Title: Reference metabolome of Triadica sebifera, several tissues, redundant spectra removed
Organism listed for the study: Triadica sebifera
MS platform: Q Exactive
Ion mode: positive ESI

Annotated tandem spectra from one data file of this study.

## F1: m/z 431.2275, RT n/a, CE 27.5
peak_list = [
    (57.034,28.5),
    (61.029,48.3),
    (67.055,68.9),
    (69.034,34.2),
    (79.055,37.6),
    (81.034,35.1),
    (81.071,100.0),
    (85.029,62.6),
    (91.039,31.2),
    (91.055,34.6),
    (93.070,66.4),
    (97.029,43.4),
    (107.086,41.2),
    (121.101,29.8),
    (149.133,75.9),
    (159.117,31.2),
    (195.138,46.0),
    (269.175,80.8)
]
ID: Composition C21H35O9+; not identified further.
Annotated peaks: 57.034 C3H5O+; 61.029 C2H5O2+; 67.055 C5H7+; 69.034 C4H5O+; 79.055 C6H7+; 81.034 C5H5O+; 81.071 C6H9+; 85.029 C4H5O2+; 91.039 C3H7O3+; 91.055 C7H7+; 93.070 C7H9+; 97.029 C5H5O2+; 107.086 C8H11+; 121.101 C9H13+; 149.133 C11H17+; 159.117 C12H15+; 195.138 C12H19O2+; 269.175 C15H25O4+

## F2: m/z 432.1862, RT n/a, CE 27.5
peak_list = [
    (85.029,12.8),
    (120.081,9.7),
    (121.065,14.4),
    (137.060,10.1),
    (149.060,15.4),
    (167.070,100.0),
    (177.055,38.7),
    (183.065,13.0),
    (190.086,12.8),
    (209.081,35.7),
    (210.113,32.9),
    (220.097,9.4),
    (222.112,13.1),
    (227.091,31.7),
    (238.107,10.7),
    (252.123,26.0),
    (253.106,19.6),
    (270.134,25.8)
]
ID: Composition C19H30NO10+; not identified further.
Annotated peaks: 85.029 C4H5O2+; 120.081 C8H10N+; 121.065 C8H9O+; 137.060 C8H9O2+; 149.060 C9H9O2+; 167.070 C9H11O3+; 177.055 C10H9O3+; 183.065 C9H11O4+; 190.086 C11H12NO2+; 209.081 C11H13O4+; 210.113 C11H16NO3+; 220.097 C12H14NO3+; 227.091 C11H15O5+; 238.107 C12H16NO4+; 252.123 C13H18NO4+; 253.106 C13H17O5+; 270.134 C13H20NO5+

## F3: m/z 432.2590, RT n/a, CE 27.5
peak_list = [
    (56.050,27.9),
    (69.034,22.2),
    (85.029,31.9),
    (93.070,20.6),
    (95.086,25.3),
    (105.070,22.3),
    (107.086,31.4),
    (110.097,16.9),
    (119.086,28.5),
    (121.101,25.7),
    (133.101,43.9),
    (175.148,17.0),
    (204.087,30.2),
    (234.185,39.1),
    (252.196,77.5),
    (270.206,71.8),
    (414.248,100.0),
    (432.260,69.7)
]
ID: Ion C21H38NO8+, likely [M+H]+ of C21H37NO8; structure open.
Annotated peaks: 56.050 C3H6N+; 69.034 C4H5O+; 85.029 C4H5O2+; 93.070 C7H9+; 95.086 C7H11+; 105.070 C8H9+; 107.086 C8H11+; 110.097 C7H12N+; 119.086 C9H11+; 121.101 C9H13+; 133.101 C10H13+; 175.148 C13H19+; 204.087 C8H14NO5+; 234.185 C15H24NO+; 252.196 C15H26NO2+; 270.206 C15H28NO3+; 414.248 C21H36NO7+ (loss of H2O); 432.260 precursor

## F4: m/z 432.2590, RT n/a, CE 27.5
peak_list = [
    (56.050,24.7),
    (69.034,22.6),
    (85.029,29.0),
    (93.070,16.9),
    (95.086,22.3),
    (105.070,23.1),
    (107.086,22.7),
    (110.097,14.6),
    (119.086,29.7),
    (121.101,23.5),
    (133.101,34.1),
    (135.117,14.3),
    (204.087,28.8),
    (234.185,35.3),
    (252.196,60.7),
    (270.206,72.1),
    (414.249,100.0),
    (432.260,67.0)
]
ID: Ion C21H38NO8+, likely [M+H]+ of C21H37NO8; structure open.
Annotated peaks: 56.050 C3H6N+; 69.034 C4H5O+; 85.029 C4H5O2+; 93.070 C7H9+; 95.086 C7H11+; 105.070 C8H9+; 107.086 C8H11+; 110.097 C7H12N+; 119.086 C9H11+; 121.101 C9H13+; 133.101 C10H13+; 135.117 C10H15+; 204.087 C8H14NO5+; 234.185 C15H24NO+; 252.196 C15H26NO2+; 270.206 C15H28NO3+; 414.249 C21H36NO7+ (loss of H2O); 432.260 precursor

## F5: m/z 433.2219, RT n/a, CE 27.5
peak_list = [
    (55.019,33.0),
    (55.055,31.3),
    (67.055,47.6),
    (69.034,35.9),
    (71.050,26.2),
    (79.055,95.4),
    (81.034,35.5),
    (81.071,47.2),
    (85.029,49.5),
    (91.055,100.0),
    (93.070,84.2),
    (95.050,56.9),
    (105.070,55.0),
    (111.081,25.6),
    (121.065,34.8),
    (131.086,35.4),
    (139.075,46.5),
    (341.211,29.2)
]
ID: Ion C24H33O7+, likely [M+H]+ of C24H32O7; structure open.
Annotated peaks: 55.019 C3H3O+; 55.055 C4H7+; 67.055 C5H7+; 69.034 C4H5O+; 71.050 C4H7O+; 79.055 C6H7+; 81.034 C5H5O+; 81.071 C6H9+; 85.029 C4H5O2+; 91.055 C7H7+; 93.070 C7H9+; 95.050 C6H7O+; 105.070 C8H9+; 111.081 C7H11O+; 121.065 C8H9O+; 131.086 C10H11+; 139.075 C8H11O2+; 341.211 C22H29O3+ (loss of C2H4O4)

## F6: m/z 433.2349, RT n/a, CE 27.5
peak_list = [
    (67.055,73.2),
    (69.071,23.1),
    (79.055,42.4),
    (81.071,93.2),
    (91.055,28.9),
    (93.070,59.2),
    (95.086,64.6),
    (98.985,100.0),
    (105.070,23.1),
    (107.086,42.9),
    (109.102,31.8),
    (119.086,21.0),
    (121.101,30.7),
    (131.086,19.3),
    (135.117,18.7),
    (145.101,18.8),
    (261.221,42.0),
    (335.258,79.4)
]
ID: Ion C21H38O7P+, likely [M+H]+ of C21H37O7P; structure open.
Annotated peaks: 67.055 C5H7+; 69.071 C5H9+; 79.055 C6H7+; 81.071 C6H9+; 91.055 C7H7+; 93.070 C7H9+; 95.086 C7H11+; 98.985 H4O4P+; 105.070 C8H9+; 107.086 C8H11+; 109.102 C8H13+; 119.086 C9H11+; 121.101 C9H13+; 131.086 C10H11+; 135.117 C10H15+; 145.101 C11H13+; 261.221 C18H29O+; 335.258 C21H35O3+ (loss of H3PO4)

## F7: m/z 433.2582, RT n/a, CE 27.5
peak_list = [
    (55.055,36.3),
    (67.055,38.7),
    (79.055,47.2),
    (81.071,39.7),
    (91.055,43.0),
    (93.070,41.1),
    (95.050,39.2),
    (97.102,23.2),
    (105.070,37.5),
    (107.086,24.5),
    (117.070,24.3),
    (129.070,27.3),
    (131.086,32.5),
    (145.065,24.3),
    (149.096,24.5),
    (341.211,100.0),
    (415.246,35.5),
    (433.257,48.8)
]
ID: Composition C25H37O6+; not identified further.
Annotated peaks: 55.055 C4H7+; 67.055 C5H7+; 79.055 C6H7+; 81.071 C6H9+; 91.055 C7H7+; 93.070 C7H9+; 95.050 C6H7O+; 97.102 C7H13+; 105.070 C8H9+; 107.086 C8H11+; 117.070 C9H9+; 129.070 C10H9+; 131.086 C10H11+; 145.065 C10H9O+; 149.096 C10H13O+; 341.211 C22H29O3+ (loss of C3H8O3); 433.257 precursor

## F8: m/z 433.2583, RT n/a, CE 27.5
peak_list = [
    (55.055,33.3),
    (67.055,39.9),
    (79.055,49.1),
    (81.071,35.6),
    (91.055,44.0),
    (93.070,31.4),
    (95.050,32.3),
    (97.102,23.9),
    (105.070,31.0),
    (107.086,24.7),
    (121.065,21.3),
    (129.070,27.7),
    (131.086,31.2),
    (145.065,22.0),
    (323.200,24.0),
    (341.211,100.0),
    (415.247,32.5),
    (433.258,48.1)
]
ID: Composition C25H37O6+; not identified further.
Annotated peaks: 55.055 C4H7+; 67.055 C5H7+; 79.055 C6H7+; 81.071 C6H9+; 91.055 C7H7+; 93.070 C7H9+; 95.050 C6H7O+; 97.102 C7H13+; 105.070 C8H9+; 107.086 C8H11+; 121.065 C8H9O+; 129.070 C10H9+; 131.086 C10H11+; 145.065 C10H9O+; 323.200 C22H27O2+; 341.211 C22H29O3+ (loss of C3H8O3); 433.258 precursor

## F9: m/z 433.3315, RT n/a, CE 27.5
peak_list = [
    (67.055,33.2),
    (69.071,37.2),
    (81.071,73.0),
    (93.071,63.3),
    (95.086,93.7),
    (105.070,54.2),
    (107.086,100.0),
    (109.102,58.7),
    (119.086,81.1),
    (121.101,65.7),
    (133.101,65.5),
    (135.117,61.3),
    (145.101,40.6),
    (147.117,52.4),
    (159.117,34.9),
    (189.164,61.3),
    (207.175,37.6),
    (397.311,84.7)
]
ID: Level 3: related to the [M+H-H2O]+ ion of Obeticholic acid, CCC1C(O)C2C3CCC(C(C)CCC(=O)O)C3(C)CCC2C2(C)CCC(O)CC12, with +CH2O (+30.0106 Da). That gives C27H45O4+. The scaffold is a hypothesis.
Annotated peaks: 67.055 C5H7+; 69.071 C5H9+; 81.071 C6H9+; 93.071 C7H9+; 95.086 C7H11+; 105.070 C8H9+; 107.086 C8H11+; 109.102 C8H13+; 119.086 C9H11+; 121.101 C9H13+; 133.101 C10H13+; 135.117 C10H15+; 145.101 C11H13+; 147.117 C11H15+; 159.117 C12H15+; 189.164 C14H21+; 207.175 C14H23O+

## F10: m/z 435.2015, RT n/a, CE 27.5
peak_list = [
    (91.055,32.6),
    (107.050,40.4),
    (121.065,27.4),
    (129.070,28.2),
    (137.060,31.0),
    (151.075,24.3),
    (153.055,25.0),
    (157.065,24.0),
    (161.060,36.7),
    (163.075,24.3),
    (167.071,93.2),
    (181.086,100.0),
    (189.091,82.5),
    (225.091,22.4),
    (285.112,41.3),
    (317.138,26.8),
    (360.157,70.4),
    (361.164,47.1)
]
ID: Composition C23H31O8+; not identified further.
Annotated peaks: 91.055 C7H7+; 107.050 C7H7O+; 121.065 C8H9O+; 129.070 C10H9+; 137.060 C8H9O2+; 151.075 C9H11O2+; 153.055 C8H9O3+; 157.065 C11H9O+; 161.060 C10H9O2+; 163.075 C10H11O2+; 167.071 C9H11O3+; 181.086 C10H13O3+; 189.091 C12H13O2+; 225.091 C15H13O2+; 285.112 C17H17O4+; 317.138 C18H21O5+; 360.157 C20H24O6+•; 361.164 C20H25O6+ (loss of C3H6O2)

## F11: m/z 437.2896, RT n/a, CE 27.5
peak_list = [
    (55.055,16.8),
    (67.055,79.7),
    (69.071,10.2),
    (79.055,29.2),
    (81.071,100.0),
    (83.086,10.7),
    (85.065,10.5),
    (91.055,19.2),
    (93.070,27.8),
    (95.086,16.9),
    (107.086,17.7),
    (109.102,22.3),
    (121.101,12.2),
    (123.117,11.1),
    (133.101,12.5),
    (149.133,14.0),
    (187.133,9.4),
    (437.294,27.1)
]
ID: Composition C25H41O6+; not identified further.
Annotated peaks: 55.055 C4H7+; 67.055 C5H7+; 69.071 C5H9+; 79.055 C6H7+; 81.071 C6H9+; 83.086 C6H11+; 85.065 C5H9O+; 91.055 C7H7+; 93.070 C7H9+; 95.086 C7H11+; 107.086 C8H11+; 109.102 C8H13+; 121.101 C9H13+; 123.117 C9H15+; 133.101 C10H13+; 149.133 C11H17+; 187.133 C10H19O3+; 437.294 precursor

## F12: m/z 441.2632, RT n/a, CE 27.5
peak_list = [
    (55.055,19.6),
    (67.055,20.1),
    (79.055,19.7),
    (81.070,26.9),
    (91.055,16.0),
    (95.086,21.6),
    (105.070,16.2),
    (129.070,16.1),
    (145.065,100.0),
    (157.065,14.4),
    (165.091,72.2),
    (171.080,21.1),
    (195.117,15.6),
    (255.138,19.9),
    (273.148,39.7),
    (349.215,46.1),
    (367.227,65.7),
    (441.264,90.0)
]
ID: Composition C27H37O5+; not identified further.
Annotated peaks: 55.055 C4H7+; 67.055 C5H7+; 79.055 C6H7+; 81.070 C6H9+; 91.055 C7H7+; 95.086 C7H11+; 105.070 C8H9+; 129.070 C10H9+; 145.065 C10H9O+; 157.065 C11H9O+; 165.091 C10H13O2+; 171.080 C12H11O+; 195.117 C15H15+; 255.138 C17H19O2+; 273.148 C17H21O3+; 367.227 C24H31O3+ (loss of C3H6O2); 441.264 precursor

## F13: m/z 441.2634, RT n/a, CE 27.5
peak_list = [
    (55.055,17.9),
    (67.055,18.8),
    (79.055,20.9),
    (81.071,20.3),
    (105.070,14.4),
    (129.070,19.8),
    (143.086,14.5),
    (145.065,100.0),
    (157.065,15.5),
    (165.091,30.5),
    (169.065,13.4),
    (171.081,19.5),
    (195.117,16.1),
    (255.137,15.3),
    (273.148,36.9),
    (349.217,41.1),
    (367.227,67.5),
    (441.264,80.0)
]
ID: Composition C27H37O5+; not identified further.
Annotated peaks: 55.055 C4H7+; 67.055 C5H7+; 79.055 C6H7+; 81.071 C6H9+; 105.070 C8H9+; 129.070 C10H9+; 143.086 C11H11+; 145.065 C10H9O+; 157.065 C11H9O+; 165.091 C10H13O2+; 169.065 C12H9O+; 171.081 C12H11O+; 195.117 C15H15+; 273.148 C17H21O3+; 349.217 C24H29O2+ (loss of C3H8O3); 367.227 C24H31O3+ (loss of C3H6O2); 441.264 precursor

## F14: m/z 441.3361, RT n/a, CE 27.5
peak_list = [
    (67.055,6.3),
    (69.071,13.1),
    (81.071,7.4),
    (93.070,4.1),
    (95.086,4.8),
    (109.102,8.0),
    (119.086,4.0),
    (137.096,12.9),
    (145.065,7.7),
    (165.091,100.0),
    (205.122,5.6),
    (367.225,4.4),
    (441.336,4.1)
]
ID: Composition C29H45O3+; not identified further.
Structure candidates for C29H44O3 [M+H]+, most likely first: 23% 13'-hydroxy-alpha-tocotrienol, CC(=CCCC(C)=CCCC(C)=CCCC1(C)CCc2c(C)c(O)c(C)c(C)c2O1)CO; 9% CC(C)=CCC(=O)C(C)CCCC(C)=CCCC1(C)CCc2c(C)c(O)c(C)c(C)c2O1 (in silico); 4% CC(C)=CCCC(C)=CCCC(C)=CCCC1(C)CCc2c(C)c(OO)c(C)c(C)c2O1; 3% CC(=CCCC(C)=CCCC(C)CCc1c(C)c(O)c(C)c(C)c1O)CCC=C1COC1; 61% not listed
Annotated peaks: 67.055 C5H7+; 69.071 C5H9+; 81.071 C6H9+; 93.070 C7H9+; 95.086 C7H11+; 109.102 C8H13+; 119.086 C9H11+; 137.096 C9H13O+; 145.065 C10H9O+; 165.091 C10H13O2+; 205.122 C13H17O2+; 441.336 precursor

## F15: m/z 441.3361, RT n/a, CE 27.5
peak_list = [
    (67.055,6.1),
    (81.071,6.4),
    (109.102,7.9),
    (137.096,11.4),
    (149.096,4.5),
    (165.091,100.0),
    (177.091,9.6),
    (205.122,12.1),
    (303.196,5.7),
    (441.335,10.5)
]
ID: Composition C29H45O3+; not identified further. Class: Prenol lipids.
Structure candidates for C29H44O3 [M+H]+, most likely first: 23% 13'-hydroxy-alpha-tocotrienol, CC(=CCCC(C)=CCCC(C)=CCCC1(C)CCc2c(C)c(O)c(C)c(C)c2O1)CO; 9% CC(C)=CCC(=O)C(C)CCCC(C)=CCCC1(C)CCc2c(C)c(O)c(C)c(C)c2O1 (in silico); 4% CC(C)=CCCC(C)=CCCC(C)=CCCC1(C)CCc2c(C)c(OO)c(C)c(C)c2O1; 3% CC(=CCCC(C)=CCCC(C)CCc1c(C)c(O)c(C)c(C)c1O)CCC=C1COC1; 61% not listed
Annotated peaks: 67.055 C5H7+; 81.071 C6H9+; 109.102 C8H13+; 137.096 C9H13O+; 149.096 C10H13O+; 165.091 C10H13O2+; 177.091 C11H13O2+; 205.122 C13H17O2+; 303.196 C19H27O3+; 441.335 precursor

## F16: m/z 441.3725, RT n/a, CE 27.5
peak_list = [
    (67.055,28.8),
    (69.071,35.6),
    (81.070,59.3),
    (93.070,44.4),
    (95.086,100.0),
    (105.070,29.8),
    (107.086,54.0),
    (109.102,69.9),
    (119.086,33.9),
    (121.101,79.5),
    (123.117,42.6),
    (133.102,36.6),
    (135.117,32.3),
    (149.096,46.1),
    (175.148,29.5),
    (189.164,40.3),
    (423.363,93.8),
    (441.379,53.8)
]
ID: Not annotated.

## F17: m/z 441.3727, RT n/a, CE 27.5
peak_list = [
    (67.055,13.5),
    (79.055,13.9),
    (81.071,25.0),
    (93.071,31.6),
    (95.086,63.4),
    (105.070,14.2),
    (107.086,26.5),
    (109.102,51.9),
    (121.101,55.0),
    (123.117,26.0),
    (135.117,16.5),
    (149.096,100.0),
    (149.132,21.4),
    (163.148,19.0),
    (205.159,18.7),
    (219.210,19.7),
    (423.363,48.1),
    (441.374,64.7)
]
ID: Ion C30H49O2+, likely [M+H]+ of C30H48O2; structure open.
Structure candidates for C30H48O2 [M+H]+, most likely first: 8% allobetulone, CC1(C)CCC23CCC4(C)C(CCC5C6(C)CCC(=O)C(C)(C)C6CCC54C)C2C1OC3; 6% Canophyllal, CC1C(=O)CCC2C1(C)CCC1C2(C)CCC2(C)C3CC(C)(C)CCC3(C=O)CCC12C; 86% not listed
Annotated peaks: 67.055 C5H7+; 79.055 C6H7+; 81.071 C6H9+; 93.071 C7H9+; 95.086 C7H11+; 105.070 C8H9+; 107.086 C8H11+; 109.102 C8H13+; 121.101 C9H13+; 123.117 C9H15+; 135.117 C10H15+; 149.096 C10H13O+; 149.132 C11H17+; 163.148 C12H19+; 205.159 C14H21O+; 219.210 C16H27+; 423.363 C30H47O+ (loss of H2O); 441.374 precursor

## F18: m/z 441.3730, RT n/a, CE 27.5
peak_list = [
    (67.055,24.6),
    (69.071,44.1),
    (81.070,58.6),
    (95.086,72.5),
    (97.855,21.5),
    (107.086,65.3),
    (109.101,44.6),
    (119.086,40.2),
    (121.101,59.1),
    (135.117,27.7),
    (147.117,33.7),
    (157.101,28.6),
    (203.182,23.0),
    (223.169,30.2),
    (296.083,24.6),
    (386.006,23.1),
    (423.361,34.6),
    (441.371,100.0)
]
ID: Composition C30H49O2+; not identified further.
Annotated peaks: 67.055 C5H7+; 69.071 C5H9+; 81.070 C6H9+; 95.086 C7H11+; 107.086 C8H11+; 109.101 C8H13+; 119.086 C9H11+; 121.101 C9H13+; 135.117 C10H15+; 147.117 C11H15+; 157.101 C12H13+; 223.169 C14H23O2+; 441.371 precursor

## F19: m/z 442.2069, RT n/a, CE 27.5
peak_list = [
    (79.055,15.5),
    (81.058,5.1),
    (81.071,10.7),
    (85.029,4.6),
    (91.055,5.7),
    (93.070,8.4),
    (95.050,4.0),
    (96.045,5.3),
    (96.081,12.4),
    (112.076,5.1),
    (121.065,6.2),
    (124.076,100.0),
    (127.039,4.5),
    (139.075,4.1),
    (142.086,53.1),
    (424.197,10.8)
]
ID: Ion C21H32NO9+, likely [M+H]+ of C21H31NO9; structure open.
Annotated peaks: 79.055 C6H7+; 81.071 C6H9+; 85.029 C4H5O2+; 91.055 C7H7+; 93.070 C7H9+; 95.050 C6H7O+; 96.045 C5H6NO+; 96.081 C6H10N+; 112.076 C6H10NO+; 121.065 C8H9O+; 124.076 C7H10NO+; 127.039 C6H7O3+; 139.075 C8H11O2+; 142.086 C7H12NO2+; 424.197 C21H30NO8+ (loss of H2O)

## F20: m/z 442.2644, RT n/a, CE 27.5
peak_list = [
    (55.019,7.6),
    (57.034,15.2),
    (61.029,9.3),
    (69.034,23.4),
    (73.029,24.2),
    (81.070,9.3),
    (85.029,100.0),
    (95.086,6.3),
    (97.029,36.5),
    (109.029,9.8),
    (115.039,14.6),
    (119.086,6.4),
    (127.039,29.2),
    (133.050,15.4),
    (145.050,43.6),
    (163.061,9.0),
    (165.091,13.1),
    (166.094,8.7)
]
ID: [M+NH4]+ of C19H36O10: CCCCCCCCOC1OC(COC2OCC(O)C(O)C2O)C(O)C(O)C1O, or an isomer much like it.
Structure candidates for C19H36O10 [M+NH4]+, most likely first: 14% CCCCCCCCOC1OC(COC2OCC(O)C(O)C2O)C(O)C(O)C1O; 86% not listed
Annotated peaks: 55.019 C3H3O+; 57.034 C3H5O+; 61.029 C2H5O2+; 69.034 C4H5O+; 73.029 C3H5O2+; 81.070 C6H9+; 85.029 C4H5O2+; 95.086 C7H11+; 97.029 C5H5O2+; 109.029 C6H5O2+; 115.039 C5H7O3+; 119.086 C9H11+; 127.039 C6H7O3+; 133.050 C5H9O4+; 145.050 C6H9O4+; 163.061 C6H11O5+; 165.091 C10H13O2+
